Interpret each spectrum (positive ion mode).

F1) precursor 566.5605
566.560 796 C35H72N3O2+ (precursor)
549.535 27
366.371 69 C24H48NO+
309.297 31
308.294 24
185.173 51
184.169 999 C11H22NO+
127.111 52 C8H15O+
72.081 23
57.070 22
Result: Likely formula C35H71N3O2 ([M+H]+, ion C35H72N3O2+). Class: Fatty Acyls. Retention 10.0 min.
Candidates for C35H71N3O2 [M+H]+, with the chance of each: 14% CCCCCCCCCCCCCCCCCCCC(=O)NCCCCNCCCNC(=O)CCCCCCC (in silico); 86% not listed

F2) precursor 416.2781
416.279 145 C25H38NO4+ (precursor)
399.271 159
398.268 999 C25H36NO3+ loss of H2O
380.257 186 C25H34NO2+ loss of 2 H2O
344.221 154 C21H30NO3+ loss of C4H8O
214.107 145 C10H16NO4+
200.091 904 C9H14NO4+
168.101 245 C9H14NO2+
156.102 280 C8H14NO2+
58.065 295
Result: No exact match. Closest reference: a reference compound, CCC(C)c1c(O)c(C(=O)C2C3C(C)CC(C)CC3C=CC2C2(C)OC2C)c(O)n1C ([M+H]+ 430.2952), shifted by -14.0157 (-CH2). That gives C25H37NO4 ([M+H]+). The link is tentative. Retention 9.9 min.

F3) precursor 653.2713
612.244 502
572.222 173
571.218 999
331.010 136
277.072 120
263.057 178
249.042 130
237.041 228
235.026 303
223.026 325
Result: Unknown. Retention 8.8 min.

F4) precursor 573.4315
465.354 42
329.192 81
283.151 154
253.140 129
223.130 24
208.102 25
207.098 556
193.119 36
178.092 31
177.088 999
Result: Not annotated. Retention 9.5 min.

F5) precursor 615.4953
615.496 999 C39H67O5+ (precursor)
306.279 201
135.117 184 C10H15+
109.101 222 C8H13+
95.085 362 C7H11+
93.070 187 C7H9+
83.085 182 C6H11+
81.070 407 C6H9+
69.070 213 C5H9+
67.054 309 C5H7+
Result: Likely formula C39H66O5 ([M+H]+, ion C39H67O5+). Class: Glycerolipids. Retention 10.0 min.

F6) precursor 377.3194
377.319 636 C28H41+ (precursor)
253.194 135 C19H25+ loss of C9H16
252.186 119 C19H24+•
251.179 187 C19H23+ loss of C9H18
157.101 182 C12H13+
125.132 133 C9H17+
83.085 302 C6H11+
81.070 183 C6H9+
69.070 999 C5H9+
57.070 206 C4H9+
Result: Composition C28H41+; not identified further. Class: Steroids and steroid derivatives. Retention 8.8 min.

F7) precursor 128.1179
128.118 190 C6H14N3+ (precursor)
111.091 999 C6H11N2+ loss of NH3
110.060 48
100.087 49 C4H10N3+ loss of C2H4
86.060 51
85.076 179 C4H9N2+ loss of C2H5N
71.060 92 C3H7N2+ loss of C3H7N
70.065 330 C4H8N+ loss of C2H6N2
59.060 122 C2H7N2+ loss of C4H7N
58.065 59 C3H8N+ loss of C3H6N2
Result: Composition C6H14N3+; not identified further. Retention 9.9 min.
Candidates for C6H13N3 [M+H]+, with the chance of each: 10% 2-(2-methyl-4,5-dihydroimidazol-1-yl)ethanamine, CC1=NCCN1CCN; 90% not listed

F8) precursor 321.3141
321.314 999 C22H41O+ (precursor)
303.304 219 C22H39+ loss of H2O
111.117 173 C8H15+
109.101 227 C8H13+
97.101 376 C7H13+
95.085 326 C7H11+
83.085 380 C6H11+
81.070 276 C6H9+
69.070 351 C5H9+
57.070 150 C4H9+
Result: Composition C22H41O+; not identified further. Class: Fatty Acyls. Retention 9.3 min.

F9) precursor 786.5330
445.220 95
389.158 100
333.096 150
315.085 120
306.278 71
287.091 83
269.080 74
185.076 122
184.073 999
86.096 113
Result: Not annotated. Retention 9.7 min.

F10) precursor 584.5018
584.503 523 C38H66NO3+ (precursor)
324.289 169 C20H38NO2+
322.273 81 C20H36NO2+
307.284 95
306.278 999 C20H36NO+
304.263 290 C20H34NO+
177.088 74
95.085 103 C7H11+
81.070 104 C6H9+
62.060 609 C2H8NO+
Result: Likely formula C38H65NO3 ([M+H]+, ion C38H66NO3+). Retention 9.7 min.
Candidates for C38H65NO3 [M+H]+, with the chance of each: 10% CCC=CCC=CCC=CCCCCCCCC(=O)OCCNC(=O)CCCCCCCC=CCC=CCCCCC (in silico); 5% CCC=CCC=CCC=CCCCCCCCC(=O)N(CCO)C(=O)CCCCCCCC=CCC=CCCCCC (in silico); 85% not listed

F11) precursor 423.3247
423.327 161 C29H43O2+ (precursor)
382.154 181
205.122 178 C13H17O2+
165.091 999 C10H13O2+
149.132 190 C11H17+
123.117 131 C9H15+
109.101 186 C8H13+
95.085 221 C7H11+
81.070 305 C6H9+
69.070 108 C5H9+
Result: Composition C29H43O2+; not identified further. Class: Prenol lipids. Retention 9.1 min.
Candidates, with the chance of each: 30% Vatiquinone, CC(C)=CCCC(C)=CCCC(C)=CCCC(C)(O)CCC1=C(C)C(=O)C(C)=C(C)C1=O as [M+H-H2O]+; 10% CC(C)=CCCC(C)=CC=CC(C)=CCCC1(C)CCc2c(C)c(O)c(C)c(C)c2O1 as [M+H]+; 60% not listed

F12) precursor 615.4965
335.257 483 C21H35O3+
261.221 276 C18H29O+
135.117 258 C10H15+
121.101 296 C9H13+
109.101 428 C8H13+
107.085 314 C8H11+
95.085 847 C7H11+
93.070 381 C7H9+
81.070 999 C6H9+
67.054 762 C5H7+
Result: Composition C39H67O5+; not identified further. Class: Glycerolipids. Retention 9.0 min.

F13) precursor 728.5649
548.503 124 C35H66NO3+ loss of C6H12O6
530.492 210 C35H64NO2+ loss of C6H14O7
368.315 85 C22H42NO3+
277.273 117
276.268 999 C19H34N+
272.258 143 C16H34NO2+
259.241 182 C19H31+
96.081 87 C6H10N+
69.070 85 C5H9+
56.050 96 C3H6N+
Result: [M+H]+ of HexCer 35:2;O3, C41H77NO9. Retention 9.7 min.

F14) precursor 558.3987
558.397 396 C30H56NO8+ (precursor)
439.269 325
309.133 484
263.128 407 C15H19O4+
253.070 999 C12H13O6+
209.081 296 C11H13O4+
207.065 372 C11H11O4+
181.049 626 C9H9O4+
179.070 306 C10H11O3+
163.075 308 C10H11O2+
Result: Likely formula C30H52O8 ([M+NH4]+, ion C30H56NO8+). Class: Carboxylic acids and derivatives. Retention 8.7 min.

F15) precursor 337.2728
337.273 999 C21H37O3+ (precursor)
109.101 146 C8H13+
97.101 99 C7H13+
95.085 282 C7H11+
83.085 161 C6H11+
81.070 305 C6H9+
69.070 210 C5H9+
67.054 221 C5H7+
57.034 85 C3H5O+
55.054 112 C4H7+
Result: Composition C21H37O3+; not identified further. Retention 8.9 min.

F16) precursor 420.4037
403.377 138 C24H51O4+ loss of NH3
380.138 109
153.054 112
151.096 594 C6H15O4+
133.086 238
107.070 89 C4H11O3+
89.059 999
85.101 185 C6H13+
71.085 256 C5H11+
57.070 276 C4H9+
Result: Likely formula C24H50O4 ([M+NH4]+, ion C24H54NO4+). Class: Organooxygen compounds. Retention 9.5 min.
Candidates for C24H50O4 [M+NH4]+, with the chance of each: 46% 2-[2-(2-octadecoxyethoxy)ethoxy]ethanol, CCCCCCCCCCCCCCCCCCOCCOCCOCCO; 6% CC(C)CCCCCCCCCCCCCCCOCCOCCOCCO (in silico); 48% not listed

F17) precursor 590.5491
327.308 24
326.304 260 C20H40NO2+
309.301 91
308.294 999 C20H38NO+
306.279 71
109.101 17
95.085 26 C7H11+
81.070 23 C6H9+
69.070 19
62.060 310
Result: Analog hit: Cer 36:2;O2 | [M+H-H2O]+ | delta +44.0262 | +C2H4O. Ion formula C38H72NO3+. The formula is firmer than the structure. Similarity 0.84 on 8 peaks. Retention 9.7 min.

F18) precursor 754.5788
556.507 235 C37H66NO2+ loss of C6H14O7
538.497 317
280.263 485 C18H34NO+
276.268 999 C19H34N+
259.242 184 C19H31+
109.101 160 C8H13+
97.101 133 C7H13+
95.085 225 C7H11+
81.070 227 C6H9+
69.070 198 C5H9+
Result: Likely formula C43H79NO9 ([M+H]+, ion C43H80NO9+). Retention 10.0 min.

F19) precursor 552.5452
552.546 837 C34H70N3O2+ (precursor)
534.534 26
366.372 76 C24H48NO+ loss of C10H22N2O
184.169 69 C11H22NO+
171.157 46
170.154 999 C10H20NO+
113.096 37
85.101 27
72.081 32
57.070 26
Result: Likely formula C34H69N3O2 ([M+H]+, ion C34H70N3O2+). Class: Fatty Acyls. Retention 9.1 min.
Candidates for C34H69N3O2 [M+H]+, with the chance of each: 12% CCCCCCCCCCCCCCCCCCCC(=O)NCCCCNCCCNC(=O)CCCCCC (in silico); 88% not listed

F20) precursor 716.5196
576.505 260
575.502 999 C37H67O4+ loss of C2H8NO4P
109.101 171 C8H13+
95.085 367 C7H11+
85.101 130 C6H13+
83.085 156 C6H11+
81.070 353 C6H9+
71.085 191 C5H11+
67.054 233 C5H7+
57.070 197 C4H9+
Result: PE 34:2, C39H74NO8P, [M+H]+; phosphatidylethanolamine by its class-specific fragments. Sum composition; the individual chains are not resolved. Retention 9.7 min.

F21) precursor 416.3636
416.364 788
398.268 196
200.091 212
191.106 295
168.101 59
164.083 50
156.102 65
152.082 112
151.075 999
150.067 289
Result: No annotation. Retention 10.3 min.

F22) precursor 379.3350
379.334 291 C28H43+ (precursor)
253.194 113 C19H25+ loss of C9H18
159.116 192 C12H15+
145.101 181 C11H13+
132.080 406
125.132 174 C9H17+
91.054 197 C7H7+
83.085 311 C6H11+
69.070 999 C5H9+
57.070 207 C4H9+
Result: Composition C28H43+; not identified further. Class: Steroids and steroid derivatives. Retention 10.1 min.
Candidates, with the chance of each: 26% Ergosterol, CC(C)C(C)C=CC(C)C1CCC2C3=CC=C4CC(O)CCC4(C)C3CCC21C as [M+H-H2O]+; 8% CC(C)C(C)C=CC(C)C1CCC2C3C(O)C=C4CC(O)CCC4(C)C3CCC12C as [M+H-2H2O]+; 4% CC1=C(C=CC2=CCCC3(C)C2CCC3C(C)C=CC(C)C(C)C)CC(O)CC1 as [M+H-H2O]+; 3% ergosta-7,22-diene-3beta,6beta-diol, CC(C)C(C)C=CC(C)C1CCC2C3=CC(O)C4CC(O)CCC4(C)C3CCC21C as [M+H-2H2O]+; 59% not listed

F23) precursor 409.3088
409.309 999 C28H41O2+ (precursor)
285.184 179 C19H25O2+ loss of C9H16
284.176 359 C19H24O2+•
257.189 128 C18H25O+ loss of C10H16O
214.106 180
109.101 98 C8H13+
83.085 167 C6H11+
81.070 126 C6H9+
69.070 630 C5H9+
57.070 166 C4H9+
Result: Composition C28H41O2+; not identified further. Retention 8.9 min.

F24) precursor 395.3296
395.331 279 C28H43O+ (precursor)
377.319 111 C28H41+ loss of H2O
251.179 115 C19H23+ loss of C9H20O
211.148 96 C16H19+ loss of C12H24O
182.117 125
125.132 127 C9H17+
83.085 287 C6H11+
81.070 88 C6H9+
69.070 999 C5H9+
57.070 186 C4H9+
Result: Likely formula C28H42O ([M+H]+, ion C28H43O+). Class: Steroids and steroid derivatives. Retention 8.8 min.
Candidates, with the chance of each: 34% CC(C)C(C)C=CC(C)C1CC=C2C3=C(CCC21C)C1(C)CCC(O)CC1=CC3 as [M+H]+; 14% Cerevisterol, CC(C)C(C)C=CC(C)C1CCC2C3=CC(O)C4(O)CC(O)CCC4(C)C3CCC21C as [M+H-2H2O]+; 52% not listed

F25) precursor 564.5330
327.308 29
326.304 263 C20H40NO2+
309.300 100
308.294 999 C20H38NO+
300.289 88 C18H38NO2+
283.287 25
282.278 332 C18H36NO+
182.154 22
95.085 15
62.060 389 C2H8NO+
Result: Likely formula C36H69NO3 ([M+H]+, ion C36H70NO3+). Class: Fatty Acyls. Retention 9.4 min.
Candidates for C36H69NO3 [M+H]+, with the chance of each: 19% N-hexadecanoyl-N-(2-hydroxyethyl)octadec-9-enamide, CCCCCCCCC=CCCCCCCCC(=O)N(CCO)C(=O)CCCCCCCCCCCCCCC; 10% CCCCCCCCC=CCCCCCCCC(=O)NCCOC(=O)CCCCCCCCCCCCCCC (in silico); 7% CCCCCCCCC=CCCCCCCCC(=O)OCCNC(=O)CCCCCCCCCCCCCCC (in silico); 64% not listed

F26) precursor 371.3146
176.106 97
148.068 34
147.065 999 C6H11O4+
129.054 793 C6H9O3+
111.044 453 C6H7O2+
101.060 482 C5H9O2+
83.049 61
71.085 240 C5H11+
57.070 175 C4H9+ (piece *CCCC)
55.054 65 C4H7+
Result: Putatively Di(2-ethylhexyl) adipate (C22H42O4, [M+H]+): CCCCC(CC)COC(=O)CCCCC(=O)OCC(CC)CCCC. (Lipids and lipid-like molecules > Fatty Acyls). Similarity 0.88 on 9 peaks. Retention 9.4 min.

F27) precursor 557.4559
557.453 999 C36H61O4+ (precursor)
279.231 298 C18H31O2+
123.117 300 C9H15+
121.101 181 C9H13+
109.101 461 C8H13+
105.070 176 C8H9+
95.085 648 C7H11+
81.070 671 C6H9+
69.070 181 C5H9+
67.054 447 C5H7+
Result: Composition C36H61O4+; not identified further. Class: Fatty Acyls. Retention 9.3 min.

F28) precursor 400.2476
400.245 412 C24H34NO4+ (precursor)
382.236 245 C24H32NO3+ loss of H2O
201.163 999 C15H21+ loss of C9H13NO4
200.092 231 C9H14NO4+
196.096 315 C10H14NO3+
178.086 166 C10H12NO2+
145.101 315 C11H13+
107.085 218 C8H11+
105.070 205 C8H9+
73.028 256 C3H5O2+
Result: Likely formula C24H33NO4 ([M+H]+, ion C24H34NO4+). Retention 10.4 min.
Candidates for C24H33NO4 [M+H]+, with the chance of each: 30% CC=CC=CC1C=CC2CC(C)CCC2C1(C)C(=O)C1C(=O)NC(C(C)O)C1=O; 20% CC=CC=CC1C=CC2CC(C)CCC2C1(C)C(O)=C1C(=O)C(CO)N(C)C1=O; 50% not listed

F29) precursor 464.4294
447.404 292 C26H55O5+ loss of NH3
207.149 94
195.122 303 C8H19O5+
177.112 100
177.088 130
133.086 371
89.059 999
85.101 223 C6H13+
71.085 300 C5H11+
57.070 299 C4H9+
Result: Likely formula C26H54O5 ([M+NH4]+, ion C26H58NO5+). Retention 9.5 min.
Candidates for C26H54O5 [M+NH4]+, with the chance of each: 46% 2-[2-[2-(2-octadecoxyethoxy)ethoxy]ethoxy]ethanol, CCCCCCCCCCCCCCCCCCOCCOCCOCCOCCO; 54% not listed

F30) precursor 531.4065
345.208 71 C18H33O4S+ loss of C12H26O
111.117 53 C8H15+
105.000 999 C3H5O2S+
97.101 76 C7H13+
85.101 148 C6H13+
77.005 57 C2H5OS+
73.028 228 C3H5O2+
71.085 263 C5H11+
69.070 69
57.070 267
Result: Level 3: C30H58O5S | [M+H]+ | CCCCCCCCCCCCOC(=O)CCSCCC(=O)OCCCCCCC(O)CCCCC or isomer Branching and double-bond position are not determined by this spectrum. Compound class: Carboxylic acids and derivatives. Retention 10.1 min.

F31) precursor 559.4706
279.230 197 C18H31O2+
123.116 347 C9H15+
121.101 159 C9H13+
109.101 573 C8H13+
95.085 999 C7H11+
93.070 181 C7H9+
83.085 165 C6H11+
81.070 979 C6H9+
69.070 188 C5H9+
67.054 598 C5H7+
Result: Ion formula probably C36H63O4+. Retention 10.4 min.

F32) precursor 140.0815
140.081 906 C6H10N3O+ (precursor)
122.071 535 C6H8N3+ loss of H2O
116.972 105
112.087 65 C5H10N3+ loss of CO
99.055 257 C4H7N2O+ loss of C2H3N
98.096 52
98.071 999 C4H8N3+ loss of C2H2O
97.076 61 C5H9N2+ loss of HNCO
96.081 69
58.029 170 C2H4NO+ loss of C4H6N2
Result: Likely formula C6H9N3O ([M+H]+, ion C6H10N3O+). Retention 10.1 min.

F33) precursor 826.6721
646.611 104 C42H80NO3+ loss of C6H12O6
629.601 53
628.600 192 C42H78NO2+ loss of C6H14O7
280.263 86 C18H34NO+
263.257 122
262.252 999 C18H32N+
250.253 83 C17H32N+
184.073 95
81.070 55 C6H9+
67.054 54 C5H7+
Result: Likely formula C48H91NO9 ([M+H]+, ion C48H92NO9+). Class: Sphingolipids. Retention 9.3 min.

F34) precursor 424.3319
424.331 324 C29H44O2+ (precursor)
205.122 181 C13H17O2+
203.106 189 C13H15O2+
166.094 99
165.091 999 C10H13O2+
164.083 190 C10H12O2+•
109.101 113 C8H13+
95.085 125 C7H11+
81.070 244 C6H9+
69.070 80 C5H9+
Result: Level 4: C29H44O2+. Retention 9.6 min.

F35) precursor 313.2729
313.273 999 C19H37O3+ (precursor)
273.076 167
109.101 134 C8H13+
95.085 259 C7H11+
85.101 294 C6H13+
83.085 145 C6H11+
81.070 164 C6H9+
71.085 431 C5H11+
57.070 554 C4H9+
57.034 150 C3H5O+
Result: Composition C19H37O3+; not identified further. Class: Glycerolipids. Retention 10.1 min.

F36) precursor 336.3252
336.325 507 C22H42NO+ (precursor)
319.299 939 C22H39O+ loss of NH3
229.959 426
109.101 634 C8H13+
97.101 596 C7H13+
95.085 999 C7H11+
83.085 694 C6H11+
81.070 897 C6H9+
69.070 679 C5H9+
67.054 500 C5H7+
Result: Likely formula C22H41NO ([M+H]+, ion C22H42NO+). Retention 8.8 min.

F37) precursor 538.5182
311.294 14
301.292 26
300.289 251 C18H38NO2+
283.285 78
282.278 999 C18H36NO+
109.101 13
95.085 13
71.085 15
62.060 265 C2H8NO+
57.070 12
Result: Likely formula C34H67NO3 ([M+H]+, ion C34H68NO3+). Class: Fatty Acyls. Retention 9.4 min.
Candidates for C34H67NO3 [M+H]+, with the chance of each: 15% 2-(hexadecanoylamino)ethyl hexadecanoate, CCCCCCCCCCCCCCCC(=O)NCCOC(=O)CCCCCCCCCCCCCCC; 15% N-hexadecanoyl-N-(2-hydroxyethyl)hexadecanamide, CCCCCCCCCCCCCCCC(=O)N(CCO)C(=O)CCCCCCCCCCCCCCC; 4% 2-(2-heptylnonanoylamino)ethyl 2-hexyldecanoate, CCCCCCCCC(CCCCCC)C(=O)OCCNC(=O)C(CCCCCCC)CCCCCCC; 66% not listed

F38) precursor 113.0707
113.071 77 C5H9N2O+ (precursor)
96.081 102
95.060 41 C5H7N2+ loss of H2O
84.063 37
83.060 999 C4H7N2+ loss of CH2O
79.054 30
72.081 35
70.065 68 C4H8N+ loss of HNCO
69.033 181 C4H5O+ loss of CH4N2
54.034 111 C3H4N+ loss of C2H5NO
Result: Likely formula C5H8N2O ([M+H]+, ion C5H9N2O+). Retention 10.0 min.
Candidates for C5H8N2O [M+H]+, with the chance of each: 28% 2H-pyrimidin-1-ylmethanol, OCN1C=CC=NC1; 72% not listed

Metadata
Organism or sample type: Alternaria
Mass spectrometer: Q Exactive
Run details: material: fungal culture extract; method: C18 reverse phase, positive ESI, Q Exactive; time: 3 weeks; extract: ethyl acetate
Project: Chemical and Genetic Fungal Diversity
Keywords: LCMS, ALTERNARIA
